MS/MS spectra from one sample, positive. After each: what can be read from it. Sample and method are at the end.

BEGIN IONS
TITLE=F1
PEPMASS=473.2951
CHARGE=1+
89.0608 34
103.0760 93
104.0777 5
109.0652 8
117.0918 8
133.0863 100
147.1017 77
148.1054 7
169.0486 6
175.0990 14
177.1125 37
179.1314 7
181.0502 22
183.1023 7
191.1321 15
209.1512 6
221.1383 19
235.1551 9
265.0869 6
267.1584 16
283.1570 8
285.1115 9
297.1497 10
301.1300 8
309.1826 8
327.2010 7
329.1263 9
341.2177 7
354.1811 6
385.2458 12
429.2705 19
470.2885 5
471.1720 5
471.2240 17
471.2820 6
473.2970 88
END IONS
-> Likely formula C21H44O11 ([M+H]+, ion C21H45O11+). Class: Organooxygen compounds. (p = 0.91). Observed at 3.1 min.
Structure candidates for C21H44O11 [M+H]+, most likely first: COCCOCCOCCOCCOCCOCCOCCOCCOCCOCCO, p=48%; CC(CO)OCCOCCOCCOCCOCCOCCOCCOCCOCCO (in silico), p=3%; not listed, p=49%
Peak assignments: 89.0608 C4H9O2+; 103.0760 C5H11O2+; 109.0652 C7H9O+; 117.0918 C6H13O2+; 133.0863 C6H13O3+; 147.1017 C7H15O3+; 177.1125 C8H17O4+; 181.0502 C9H9O4+; 183.1023 C10H15O3+; 221.1383 C10H21O5+; 235.1551 C11H23O5+; 327.2010 C14H31O8+; 341.2177 C15H33O8+; 385.2458 C17H37O9+ (loss of C4H8O2); 429.2705 C19H41O10+ (loss of C2H4O); 473.2970 C21H45O11+ precursor

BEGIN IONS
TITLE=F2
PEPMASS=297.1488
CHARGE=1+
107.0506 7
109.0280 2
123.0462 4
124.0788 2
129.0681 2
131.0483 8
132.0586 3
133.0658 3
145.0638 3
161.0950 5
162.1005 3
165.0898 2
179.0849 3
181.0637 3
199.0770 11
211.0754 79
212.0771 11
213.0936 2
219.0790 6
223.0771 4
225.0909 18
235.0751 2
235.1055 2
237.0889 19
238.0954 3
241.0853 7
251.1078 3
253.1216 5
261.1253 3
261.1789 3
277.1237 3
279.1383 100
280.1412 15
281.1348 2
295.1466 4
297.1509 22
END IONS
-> Composition C19H21O3+; not identified further. (p = 1.00). Observed at 2.9 min.
Peak assignments: 107.0506 C7H7O+; 131.0483 C9H7O+; 199.0770 C13H11O2+ (loss of C6H10O); 211.0754 C14H11O2+ (loss of C5H10O); 223.0771 C15H11O2+ (loss of C4H10O); 225.0909 C15H13O2+ (loss of C4H8O); 241.0853 C15H13O3+ (loss of C4H8); 253.1216 C17H17O2+ (loss of C2H4O); 279.1383 C19H19O2+ (loss of H2O)

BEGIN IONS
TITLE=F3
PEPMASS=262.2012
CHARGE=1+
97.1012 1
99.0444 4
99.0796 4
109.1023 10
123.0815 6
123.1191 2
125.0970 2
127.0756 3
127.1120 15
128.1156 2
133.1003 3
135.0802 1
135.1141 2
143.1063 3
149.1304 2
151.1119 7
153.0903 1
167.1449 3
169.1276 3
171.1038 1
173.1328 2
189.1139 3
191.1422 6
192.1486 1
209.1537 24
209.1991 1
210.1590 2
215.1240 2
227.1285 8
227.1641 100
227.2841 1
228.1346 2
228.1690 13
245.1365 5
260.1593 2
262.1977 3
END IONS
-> Likely formula C13H24O4 ([M+NH4]+, ion C13H28NO4+). (p = 0.99). Observed at 3.0 min.
Peak assignments: 109.1023 C8H13+; 123.0815 C8H11O+; 127.1120 C8H15O+; 151.1119 C10H15O+; 191.1422 C13H19O+ (loss of H9NO3); 209.1537 C13H21O2+ (loss of 2 H2O + NH3); 227.1641 C13H23O3+ (loss of H2O + NH3)

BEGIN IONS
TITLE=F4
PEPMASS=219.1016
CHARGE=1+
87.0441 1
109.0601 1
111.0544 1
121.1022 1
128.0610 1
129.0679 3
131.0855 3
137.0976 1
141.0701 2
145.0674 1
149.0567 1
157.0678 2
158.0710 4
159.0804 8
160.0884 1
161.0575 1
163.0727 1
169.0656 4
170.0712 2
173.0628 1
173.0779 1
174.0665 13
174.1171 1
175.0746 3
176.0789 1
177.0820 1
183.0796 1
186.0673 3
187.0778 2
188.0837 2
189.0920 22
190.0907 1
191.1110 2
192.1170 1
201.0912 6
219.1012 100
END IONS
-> Composition C13H15O3+; not identified further. (p = 1.00). Observed at 2.9 min.
Peak assignments: 87.0441 C4H7O2+; 131.0855 C10H11+ (loss of C3H4O3); 141.0701 C11H9+ (loss of C2H6O3); 159.0804 C11H11O+ (loss of C2H4O2); 169.0656 C12H9O+ (loss of CH6O2); 175.0746 C11H11O2+ (loss of C2H4O); 183.0796 C13H11O+ (loss of 2 H2O); 186.0673 C12H10O2+•; 189.0920 C12H13O2+ (loss of CH2O); 201.0912 C13H13O2+ (loss of H2O); 219.1012 C13H15O3+ precursor

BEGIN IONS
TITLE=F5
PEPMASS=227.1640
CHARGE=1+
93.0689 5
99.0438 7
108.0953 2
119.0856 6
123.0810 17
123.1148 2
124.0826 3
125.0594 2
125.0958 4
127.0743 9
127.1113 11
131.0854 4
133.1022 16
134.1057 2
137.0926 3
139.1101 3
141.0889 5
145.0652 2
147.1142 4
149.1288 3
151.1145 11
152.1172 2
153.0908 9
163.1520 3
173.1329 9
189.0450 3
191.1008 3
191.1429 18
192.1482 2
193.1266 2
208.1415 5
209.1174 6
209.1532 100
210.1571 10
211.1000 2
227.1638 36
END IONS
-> Composition C13H23O3+; not identified further. (p = 1.00). Observed at 2.8 min.
Peak assignments: 93.0689 C7H9+; 99.0438 C5H7O2+; 119.0856 C9H11+; 123.0810 C8H11O+; 127.1113 C8H15O+; 133.1022 C10H13+ (loss of C3H10O3); 153.0908 C9H13O2+ (loss of C4H10O); 173.1329 C13H17+ (loss of 3 H2O); 191.1429 C13H19O+ (loss of 2 H2O); 209.1532 C13H21O2+ (loss of H2O); 227.1638 C13H23O3+ precursor

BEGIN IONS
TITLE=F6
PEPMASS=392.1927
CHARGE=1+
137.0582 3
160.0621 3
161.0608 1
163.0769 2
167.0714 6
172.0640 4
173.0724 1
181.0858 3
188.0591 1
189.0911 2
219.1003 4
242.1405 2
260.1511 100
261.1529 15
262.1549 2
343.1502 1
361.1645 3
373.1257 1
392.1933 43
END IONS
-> Likely formula C18H25N5O5 ([M+H]+, ion C18H26N5O5+). Class: Purine nucleosides. (p = 0.96). Observed at 3.0 min.
Structure candidates for C18H25N5O5 [M+H]+, most likely first: CCCCCC(O)c1cnc2c3ncn(C4OC(CO)C(O)C4O)c3ncn12 (in silico), p=19%; CCCCCC(O)C#Cc1nc(N)c2ncn(C3OC(CO)C(O)C3O)c2n1, p=12%; not listed, p=69%
Peak assignments: 167.0714 C9H11O3+; 260.1511 C13H18N5O+; 392.1933 C18H26N5O5+ precursor

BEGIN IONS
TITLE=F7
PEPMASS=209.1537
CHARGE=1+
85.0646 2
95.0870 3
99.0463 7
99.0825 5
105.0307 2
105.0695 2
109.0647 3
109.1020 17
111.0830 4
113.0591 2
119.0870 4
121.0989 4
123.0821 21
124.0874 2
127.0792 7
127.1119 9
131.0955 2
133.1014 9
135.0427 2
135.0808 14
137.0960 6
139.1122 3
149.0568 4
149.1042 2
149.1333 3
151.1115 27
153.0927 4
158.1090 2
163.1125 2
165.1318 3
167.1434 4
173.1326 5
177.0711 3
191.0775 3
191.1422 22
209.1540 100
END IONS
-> Composition C13H21O2+; not identified further. (p = 1.00). Observed at 3.1 min.
Structure candidates for C13H20O2 [M+H]+, most likely first: CC(=O)C=CC12OC1(C)CCCC2(C)C, p=9%; 3,3,5-trimethyl-4-[(E)-3-oxobut-1-enyl]cyclohexan-1-one, CC(=O)C=CC1C(C)CC(=O)CC1(C)C, p=3%; not listed, p=88%
Peak assignments: 85.0646 C5H9O+; 95.0870 C7H11+; 105.0695 C8H9+; 109.0647 C7H9O+; 109.1020 C8H13+; 113.0591 C6H9O2+ (loss of C7H12); 119.0870 C9H11+ (loss of C4H10O2); 127.1119 C8H15O+ (loss of C5H6O); 133.1014 C10H13+ (loss of C3H8O2); 135.0808 C9H11O+ (loss of C4H10O); 137.0960 C9H13O+ (loss of C4H8O); 139.1122 C9H15O+ (loss of C4H6O); 149.1333 C11H17+ (loss of C2H4O2); 151.1115 C10H15O+ (loss of C3H6O); 153.0927 C9H13O2+ (loss of C4H8); 163.1125 C11H15O+ (loss of C2H6O); 167.1434 C11H19O+ (loss of C2H2O); 173.1326 C13H17+ (loss of 2 H2O); 191.1422 C13H19O+ (loss of H2O); 209.1540 C13H21O2+ precursor

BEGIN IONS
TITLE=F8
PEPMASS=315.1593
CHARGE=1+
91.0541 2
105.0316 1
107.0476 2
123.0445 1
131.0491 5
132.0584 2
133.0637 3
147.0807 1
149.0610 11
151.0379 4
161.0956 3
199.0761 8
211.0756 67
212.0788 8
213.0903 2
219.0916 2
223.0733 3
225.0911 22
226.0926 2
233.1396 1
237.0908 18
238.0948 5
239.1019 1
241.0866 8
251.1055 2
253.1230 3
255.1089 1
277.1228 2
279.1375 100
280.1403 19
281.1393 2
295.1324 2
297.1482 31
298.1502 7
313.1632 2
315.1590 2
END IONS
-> Composition C19H23O4+; not identified further. (p = 1.00). Observed at 2.9 min.
Peak assignments: 131.0491 C9H7O+; 149.0610 C9H9O2+; 199.0761 C13H11O2+; 211.0756 C14H11O2+; 225.0911 C15H13O2+ (loss of C4H10O2); 237.0908 C16H13O2+ (loss of C3H10O2); 241.0866 C15H13O3+ (loss of C4H10O); 279.1375 C19H19O2+ (loss of 2 H2O); 297.1482 C19H21O3+ (loss of H2O); 315.1590 C19H23O4+ precursor

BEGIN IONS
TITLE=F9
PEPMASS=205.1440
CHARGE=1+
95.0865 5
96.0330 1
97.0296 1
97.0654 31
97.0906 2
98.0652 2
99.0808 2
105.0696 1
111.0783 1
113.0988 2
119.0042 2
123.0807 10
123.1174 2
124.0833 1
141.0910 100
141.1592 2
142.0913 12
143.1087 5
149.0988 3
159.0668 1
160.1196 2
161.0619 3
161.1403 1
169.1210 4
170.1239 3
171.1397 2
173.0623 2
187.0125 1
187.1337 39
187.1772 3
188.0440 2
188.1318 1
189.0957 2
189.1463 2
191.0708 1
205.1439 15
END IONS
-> Likely formula C10H20O4 ([M+H]+, ion C10H21O4+). (p = 0.92). Observed at 2.8 min.
Peak assignments: 95.0865 C7H11+; 97.0654 C6H9O+; 123.0807 C8H11O+ (loss of C2H10O3); 141.0910 C8H13O2+ (loss of C2H8O2); 187.1337 C10H19O3+ (loss of H2O); 205.1439 C10H21O4+ precursor

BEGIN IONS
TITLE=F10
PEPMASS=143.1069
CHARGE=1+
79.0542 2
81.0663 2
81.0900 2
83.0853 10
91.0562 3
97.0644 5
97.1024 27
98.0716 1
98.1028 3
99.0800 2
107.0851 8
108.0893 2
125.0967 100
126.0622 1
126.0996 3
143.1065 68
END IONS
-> Likely formula C8H14O2 ([M+H]+, ion C8H15O2+). Class: Lactones. (p = 0.98). Observed at 2.8 min.
Structure candidates for C8H14O2 [M+H]+, most likely first: CCCC1CCCC(=O)O1, p=21%; gamma-Octanolactone, CCCCC1CCC(=O)O1, p=12%; not listed, p=67%
Peak assignments: 83.0853 C6H11+ (loss of C2H4O2); 97.0644 C6H9O+ (loss of C2H6O); 97.1024 C7H13+ (loss of CH2O2); 107.0851 C8H11+ (loss of 2 H2O); 125.0967 C8H13O+ (loss of H2O); 143.1065 C8H15O2+ precursor

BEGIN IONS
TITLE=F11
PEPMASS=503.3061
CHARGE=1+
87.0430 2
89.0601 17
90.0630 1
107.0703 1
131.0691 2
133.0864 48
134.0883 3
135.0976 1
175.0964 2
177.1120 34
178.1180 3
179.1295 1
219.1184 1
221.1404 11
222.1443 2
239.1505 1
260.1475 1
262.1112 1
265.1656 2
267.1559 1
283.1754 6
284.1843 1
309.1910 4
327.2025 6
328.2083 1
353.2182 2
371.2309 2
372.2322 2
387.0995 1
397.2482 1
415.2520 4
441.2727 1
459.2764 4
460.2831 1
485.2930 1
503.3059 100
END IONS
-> [M+H]+ of C22H46O12. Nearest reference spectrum undecaethylene glycol, C(COCCOCCOCCOCCOCCOCCOCCOCCO)OCCOCCO; the fit is partial, so an isomer is as likely. Compound class: Organooxygen compounds. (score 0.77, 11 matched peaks). Observed at 2.9 min.
Peak assignments: 89.0601 C4H9O2+; 107.0703 C4H11O3+; 133.0864 C6H13O3+; 175.0964 C8H15O4+; 177.1120 C8H17O4+; 221.1404 C10H21O5+; 239.1505 C10H23O6+; 265.1656 C12H25O6+; 283.1754 C12H27O7+; 327.2025 C14H31O8+; 503.3059 C22H47O12+ precursor

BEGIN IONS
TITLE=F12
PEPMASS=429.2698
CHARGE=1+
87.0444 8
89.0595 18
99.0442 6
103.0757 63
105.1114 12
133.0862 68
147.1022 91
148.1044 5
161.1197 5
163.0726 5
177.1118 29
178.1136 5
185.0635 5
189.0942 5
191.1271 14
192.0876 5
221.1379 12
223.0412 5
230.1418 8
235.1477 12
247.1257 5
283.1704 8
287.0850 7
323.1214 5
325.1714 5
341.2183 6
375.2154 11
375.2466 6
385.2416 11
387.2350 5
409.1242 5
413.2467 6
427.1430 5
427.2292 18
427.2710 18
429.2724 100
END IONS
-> Composition C19H41O10+; not identified further. (p = 0.99). Observed at 3.0 min.
Peak assignments: 87.0444 C4H7O2+; 89.0595 C4H9O2+; 99.0442 C5H7O2+; 103.0757 C5H11O2+; 133.0862 C6H13O3+; 147.1022 C7H15O3+; 177.1118 C8H17O4+; 191.1271 C9H19O4+; 221.1379 C10H21O5+; 235.1477 C18H19+; 341.2183 C15H33O8+ (loss of C4H8O2); 385.2416 C17H37O9+ (loss of C2H4O); 429.2724 C19H41O10+ precursor

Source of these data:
Organism listed for the study: Homo sapiens
Mass spectrometer: maXis
Preparation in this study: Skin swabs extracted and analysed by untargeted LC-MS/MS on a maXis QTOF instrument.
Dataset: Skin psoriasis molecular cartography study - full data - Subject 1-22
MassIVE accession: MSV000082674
